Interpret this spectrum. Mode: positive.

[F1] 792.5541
- above 50% of base peak: 184.0706, 273.1759
- 20-50%: 274.1794, 705.4734 [C40H68NO7P+•]
- 5-20%: 112.1373, 146.9787, 288.1473, 315.8556, 347.1911, 458.8775
What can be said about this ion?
Tentative composition C45H79NO8P+. Elutes at 19.8 min.

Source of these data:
Species: Homo sapiens
Acquired on: LTQ Orbitrap Velos
Study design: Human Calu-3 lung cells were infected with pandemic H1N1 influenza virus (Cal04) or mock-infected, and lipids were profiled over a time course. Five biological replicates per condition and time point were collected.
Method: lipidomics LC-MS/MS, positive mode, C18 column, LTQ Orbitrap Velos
Time: 24 h
Extract: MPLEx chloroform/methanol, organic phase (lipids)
Strain: Calu-3
Treatment: mock infection
Material: cultured lung cells, lipid extract
Dataset: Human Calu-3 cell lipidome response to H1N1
